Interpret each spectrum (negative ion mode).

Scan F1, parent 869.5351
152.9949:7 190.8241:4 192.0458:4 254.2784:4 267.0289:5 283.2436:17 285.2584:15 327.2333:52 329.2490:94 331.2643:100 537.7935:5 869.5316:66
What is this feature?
Level 3: PG 44:10 | C50H79O10P | [M-H]-. Retention 225 s. Energy setting: 30.
Peak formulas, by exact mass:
- 152.9949: C3H6O5P-
- 283.2436: C21H31-
- 285.2584: C21H33-
- 327.2333: C22H31O2-
- 329.2490: C22H33O2-
- 331.2643: C22H35O2-
- 869.5316: precursor

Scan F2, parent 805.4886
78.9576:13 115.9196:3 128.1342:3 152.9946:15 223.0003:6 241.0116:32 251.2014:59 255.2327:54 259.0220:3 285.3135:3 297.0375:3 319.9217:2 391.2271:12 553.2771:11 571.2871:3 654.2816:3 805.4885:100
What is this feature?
Fragments are those of a phosphatidylinositol. Mass fits PI 16:0_16:2, C41H75O13P, as [M-H]-. Retention 229 s. Energy setting: 30.
Peak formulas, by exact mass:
- 223.0003: C6H8O7P-
- 241.0116: C6H10O8P-
- 251.2014: C16H27O2-
- 255.2327: C16H31O2-
- 259.0220: C6H12O9P-
- 297.0375: C9H14O9P-
- 391.2271: C26H31O3-
- 553.2771: C25H46O11P-
- 571.2871: C25H48O12P-
- 805.4885: precursor

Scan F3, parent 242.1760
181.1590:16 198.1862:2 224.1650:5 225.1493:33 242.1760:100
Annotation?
Likely formula C13H25NO3 ([M-H]-, ion C13H24NO3-). Estimated probability 1.00. Retention 174 s. Energy setting: 30.
Peak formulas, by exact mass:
- 181.1590: C12H21O- (CH3NO2 lost)
- 198.1862: C12H24NO- (CO2 lost)
- 224.1650: C13H22NO2- (H2O lost)
- 225.1493: C13H21O3- (NH3 lost)
- 242.1760: precursor
Ranked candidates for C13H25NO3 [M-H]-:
- 13-amino-13-oxotridecanoic acid, NC(=O)CCCCCCCCCCCC(=O)O (in silico): 0.17
- none of these: 0.83

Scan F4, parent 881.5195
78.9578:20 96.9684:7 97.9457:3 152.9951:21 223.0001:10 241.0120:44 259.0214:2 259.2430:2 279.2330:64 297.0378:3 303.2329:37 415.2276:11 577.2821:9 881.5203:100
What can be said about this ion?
[M-H]- of PI 18:2_20:4, C47H79O13P (rule-based lipid annotation). Retention 223 s. Energy setting: 30.
Peak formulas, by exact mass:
- 152.9951: C3H6O5P-
- 241.0120: C6H10O8P-
- 279.2330: C18H31O2-
- 297.0378: C9H14O9P-
- 303.2329: C20H31O2-
- 415.2276: C28H31O3-
- 881.5203: precursor

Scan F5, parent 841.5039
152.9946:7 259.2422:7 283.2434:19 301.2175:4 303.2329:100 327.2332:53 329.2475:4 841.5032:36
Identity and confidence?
Lipid: PG 20:4_22:6 (C48H75O10P, [M-H]-). Retention 209 s. Energy setting: 30.
Peak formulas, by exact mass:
- 259.2422: C19H31-
- 283.2434: C21H31-
- 301.2175: C20H29O2-
- 303.2329: C20H31O2-
- 327.2332: C22H31O2-
- 329.2475: C22H33O2-
- 841.5032: precursor

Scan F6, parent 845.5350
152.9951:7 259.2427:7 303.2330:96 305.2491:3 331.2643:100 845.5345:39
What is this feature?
phosphatidylglycerol (or its isomer BMP); PG 20:4_22:4; C48H79O10P; [M-H]-. Retention 229 s. Energy setting: 30.
Peak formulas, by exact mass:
- 152.9951: C3H6O5P-
- 259.2427: C19H31-
- 303.2330: C20H31O2-
- 331.2643: C22H35O2-
- 845.5345: precursor

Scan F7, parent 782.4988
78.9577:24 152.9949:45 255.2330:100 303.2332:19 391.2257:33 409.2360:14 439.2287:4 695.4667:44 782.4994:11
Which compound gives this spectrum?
PS 16:0_20:4, C42H74NO10P, [M-H]-; phosphatidylserine by its class-specific fragments. Retention 241 s. Energy setting: 30.
Peak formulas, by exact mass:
- 152.9949: C3H6O5P-
- 255.2330: C16H31O2-
- 303.2332: C20H31O2-
- 391.2257: C19H36O6P-
- 409.2360: C19H38O7P-
- 695.4667: C39H68O8P- (C3H5NO2 lost)
- 782.4994: precursor

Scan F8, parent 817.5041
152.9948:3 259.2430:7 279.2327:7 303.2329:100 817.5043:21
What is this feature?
Head-group and chain ions give phosphatidylglycerol (or its isomer BMP): PG 20:4_20:4, C46H75O10P, [M-H]-. Retention 213 s. Energy setting: 30.
Peak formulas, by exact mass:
- 259.2430: C19H31-
- 279.2327: C18H31O2-
- 303.2329: C20H31O2-
- 817.5043: precursor

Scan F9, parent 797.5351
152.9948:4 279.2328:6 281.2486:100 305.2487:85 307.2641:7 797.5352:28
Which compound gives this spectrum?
Head-group and chain ions give phosphatidylglycerol (or its isomer BMP): PG 18:1_20:3, C44H79O10P, [M-H]-. Retention 244 s. Energy setting: 30.
Peak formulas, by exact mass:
- 152.9948: C3H6O5P-
- 279.2328: C18H31O2-
- 281.2486: C18H33O2-
- 305.2487: C20H33O2-
- 307.2641: C20H35O2-
- 797.5352: precursor

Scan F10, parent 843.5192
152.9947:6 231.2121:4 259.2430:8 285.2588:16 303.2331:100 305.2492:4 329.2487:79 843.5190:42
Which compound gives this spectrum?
Fragments are those of a phosphatidylglycerol (or its isomer BMP). Mass fits PG 20:4_22:5, C48H77O10P, as [M-H]-. Retention 221 s. Energy setting: 30.
Peak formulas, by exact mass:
- 231.2121: C17H27-
- 259.2430: C19H31-
- 285.2588: C21H33-
- 303.2331: C20H31O2-
- 329.2487: C22H33O2-
- 843.5190: precursor

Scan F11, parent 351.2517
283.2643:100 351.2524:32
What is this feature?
Composition C19H36NaO4-; not identified further. Another ion of the same compound would help confirm this. Estimated probability 0.93. Retention 186 s. Energy setting: 30.
Peak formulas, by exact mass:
- 283.2643: C18H35O2- (CHNaO2 lost)
- 351.2524: precursor

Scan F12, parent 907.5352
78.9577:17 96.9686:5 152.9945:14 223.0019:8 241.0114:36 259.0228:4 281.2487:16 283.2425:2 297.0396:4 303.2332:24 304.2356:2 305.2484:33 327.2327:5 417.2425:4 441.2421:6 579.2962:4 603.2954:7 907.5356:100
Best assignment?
Fragments are those of a phosphatidylinositol. Mass fits PI 20:3_20:4, C49H81O13P, as [M-H]-. Retention 236 s. Energy setting: 30.
Peak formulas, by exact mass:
- 96.9686: H2O4P-
- 223.0019: C6H8O7P-
- 241.0114: C6H10O8P-
- 259.0228: C6H12O9P-
- 281.2487: C18H33O2-
- 283.2425: C21H31-
- 297.0396: C16H9O6-
- 303.2332: C20H31O2-
- 305.2484: C20H33O2-
- 327.2327: C22H31O2-
- 417.2425: C28H33O3-
- 603.2954: C29H48O11P-
- 907.5356: precursor

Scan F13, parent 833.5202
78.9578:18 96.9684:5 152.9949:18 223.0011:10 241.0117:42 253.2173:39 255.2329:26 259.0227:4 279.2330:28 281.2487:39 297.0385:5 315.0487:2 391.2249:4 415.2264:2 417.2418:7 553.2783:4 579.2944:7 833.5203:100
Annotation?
Level 3: PI 34:2 | C43H79O13P | [M-H]-. Retention 243 s. Energy setting: 30.
Peak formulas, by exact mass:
- 152.9949: C3H6O5P-
- 223.0011: C6H8O7P-
- 241.0117: C6H10O8P-
- 253.2173: C16H29O2-
- 255.2329: C16H31O2-
- 259.0227: C6H12O9P-
- 279.2330: C18H31O2-
- 281.2487: C18H33O2-
- 297.0385: C9H14O9P-
- 315.0487: C9H16O10P-
- 391.2249: C19H36O6P-
- 415.2264: C21H36O6P-
- 417.2418: C21H38O6P-
- 553.2783: C25H46O11P-
- 579.2944: C27H48O11P-
- 833.5203: precursor

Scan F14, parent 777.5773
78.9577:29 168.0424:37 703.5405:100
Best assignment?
Likely formula C39H79N2O7P ([M+CH3COO]-, ion C41H82N2O9P-). Estimated probability 0.95. Retention 230 s. Energy setting: 30.
Peak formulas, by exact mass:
- 168.0424: C4H11NO4P-
- 703.5405: C38H76N2O7P- (C3H6O2 lost)

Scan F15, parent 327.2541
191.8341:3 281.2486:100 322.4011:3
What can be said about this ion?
Composition C19H35O4-; not identified further. Estimated probability 1.00. Retention 146 s. Energy setting: 30.
Peak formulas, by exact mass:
- 281.2486: C18H33O2- (CH2O2 lost)

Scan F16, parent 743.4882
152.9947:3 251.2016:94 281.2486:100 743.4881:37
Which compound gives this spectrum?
Ion formula probably C40H72O10P-. Retention 222 s. Energy setting: 30.
Peak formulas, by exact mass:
- 251.2016: C16H27O2-
- 281.2486: C18H33O2-
- 743.4881: precursor

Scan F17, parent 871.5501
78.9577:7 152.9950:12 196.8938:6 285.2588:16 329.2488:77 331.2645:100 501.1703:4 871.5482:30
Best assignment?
PG 22:4_22:5, C50H81O10P, [M-H]-; phosphatidylglycerol (or its isomer BMP) by its class-specific fragments. Chain lengths come from the fragments; sn-positions and double-bond positions are open. Retention 239 s. Energy setting: 30.
Peak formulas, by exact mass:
- 152.9950: C3H6O5P-
- 285.2588: C21H33-
- 329.2488: C22H33O2-
- 331.2645: C22H35O2-
- 871.5482: precursor

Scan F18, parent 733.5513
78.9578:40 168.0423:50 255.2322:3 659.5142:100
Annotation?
[M+CH3COO]- of SM 32:1;O2, C37H75N2O6P. Estimated probability 0.97. Retention 244 s. Energy setting: 30.
Peak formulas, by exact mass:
- 168.0423: C4H11NO4P-
- 659.5142: C36H72N2O6P- (C3H6O2 lost)

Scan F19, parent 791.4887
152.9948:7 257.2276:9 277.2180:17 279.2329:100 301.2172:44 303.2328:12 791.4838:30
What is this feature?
Fragments are those of a phosphatidylglycerol (or its isomer BMP). Mass fits PG 18:2_20:5, C44H73O10P, as [M-H]-. Retention 203 s. Energy setting: 30.
Peak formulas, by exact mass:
- 152.9948: C3H6O5P-
- 257.2276: C19H29-
- 277.2180: C18H29O2-
- 279.2329: C18H31O2-
- 301.2172: C20H29O2-
- 303.2328: C20H31O2-
- 791.4838: precursor

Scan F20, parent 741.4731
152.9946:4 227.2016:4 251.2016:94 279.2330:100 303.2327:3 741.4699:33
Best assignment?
phosphatidylglycerol (or its isomer BMP); PG 16:2_18:2; C40H71O10P; [M-H]-. Retention 207 s. Energy setting: 30.
Peak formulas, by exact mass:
- 251.2016: C16H27O2-
- 279.2330: C18H31O2-
- 741.4699: precursor

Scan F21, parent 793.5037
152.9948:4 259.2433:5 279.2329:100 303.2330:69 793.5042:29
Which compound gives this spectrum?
Lipid: PG 18:2_20:4 (C44H75O10P, [M-H]-). Retention 215 s. Energy setting: 30.
Peak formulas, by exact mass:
- 152.9948: C3H6O5P-
- 259.2433: C19H31-
- 279.2329: C18H31O2-
- 303.2330: C20H31O2-
- 793.5042: precursor

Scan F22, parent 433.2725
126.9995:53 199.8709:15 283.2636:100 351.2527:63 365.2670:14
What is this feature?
Not annotated. Retention 188 s. Energy setting: 30.

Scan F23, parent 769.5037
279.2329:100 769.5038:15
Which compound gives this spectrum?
Likely formula C42H75O10P ([M-H]-, ion C42H74O10P-). Estimated probability 1.00. Retention 219 s. Energy setting: 30.
Peak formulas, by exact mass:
- 279.2329: C18H31O2-
- 769.5038: precursor

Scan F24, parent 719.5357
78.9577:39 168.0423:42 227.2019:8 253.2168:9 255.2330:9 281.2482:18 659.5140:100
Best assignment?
Lipid: SM 32:1;O2 (C37H75N2O6P, [M+HCOO]-). Retention 243 s. Energy setting: 30.
Peak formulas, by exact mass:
- 168.0423: C4H11NO4P-
- 227.2019: C14H27O2-
- 253.2168: C16H29O2-
- 255.2330: C16H31O2-
- 281.2482: C18H33O2-
- 659.5140: C36H72N2O6P- (C2H4O2 lost)

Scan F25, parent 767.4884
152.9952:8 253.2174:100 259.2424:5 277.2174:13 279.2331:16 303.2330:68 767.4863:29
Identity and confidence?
[M-H]- of PG 16:1_20:4, C42H73O10P (rule-based lipid annotation). Double-bond positions are not determined. Retention 211 s. Energy setting: 30.
Peak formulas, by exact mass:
- 152.9952: C3H6O5P-
- 253.2174: C16H29O2-
- 259.2424: C19H31-
- 277.2174: C18H29O2-
- 279.2331: C18H31O2-
- 303.2330: C20H31O2-
- 767.4863: precursor

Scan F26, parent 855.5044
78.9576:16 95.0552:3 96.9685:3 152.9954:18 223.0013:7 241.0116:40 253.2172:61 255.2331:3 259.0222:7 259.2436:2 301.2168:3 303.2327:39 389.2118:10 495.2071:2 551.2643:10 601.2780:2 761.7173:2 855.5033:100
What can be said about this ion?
phosphatidylinositol; PI 16:1_20:4; C45H77O13P; [M-H]-. Retention 221 s. Energy setting: 30.
Peak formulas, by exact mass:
- 152.9954: C3H6O5P-
- 223.0013: C6H8O7P-
- 241.0116: C6H10O8P-
- 253.2172: C16H29O2-
- 255.2331: C16H31O2-
- 259.0222: C6H12O9P-
- 301.2168: C20H29O2-
- 303.2327: C20H31O2-
- 389.2118: C26H29O3-
- 855.5033: precursor

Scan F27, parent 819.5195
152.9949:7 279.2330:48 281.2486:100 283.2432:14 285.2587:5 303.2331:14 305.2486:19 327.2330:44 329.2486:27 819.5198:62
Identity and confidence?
[M-H]- of PG 40:7, C46H77O10P (rule-based lipid annotation). Retention 226 s. Energy setting: 30.
Peak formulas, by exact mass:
- 152.9949: C3H6O5P-
- 279.2330: C18H31O2-
- 281.2486: C18H33O2-
- 283.2432: C21H31-
- 285.2587: C21H33-
- 303.2331: C20H31O2-
- 305.2486: C20H33O2-
- 327.2330: C22H31O2-
- 329.2486: C22H33O2-
- 819.5198: precursor

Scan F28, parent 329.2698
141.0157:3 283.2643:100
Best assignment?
Composition C19H37O4-; not identified further. Estimated probability 0.95. Retention 186 s. Energy setting: 30.
Peak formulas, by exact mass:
- 283.2643: C18H35O2- (CH2O2 lost)

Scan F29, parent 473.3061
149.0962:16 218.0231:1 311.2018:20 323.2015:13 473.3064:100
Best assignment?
Composition C32H41O3-; not identified further. Estimated probability 0.98. Retention 172 s. Energy setting: 30.
Peak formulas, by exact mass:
- 149.0962: C10H13O-
- 311.2018: C21H27O2- (C11H14O lost)
- 323.2015: C22H27O2- (C10H14O lost)
- 473.3064: precursor

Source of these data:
Organism: Homo sapiens
Instrument: Thermo Q Exactive HF hybrid Orbitrap
Material: iPSC-derived cardiomyocytes
Treatment: fatty acid supplementation
Time: 12 days
Genotype: HADHA mutant
Mass range: lowmz
Method: reversed phase C18, negative mode
Dataset: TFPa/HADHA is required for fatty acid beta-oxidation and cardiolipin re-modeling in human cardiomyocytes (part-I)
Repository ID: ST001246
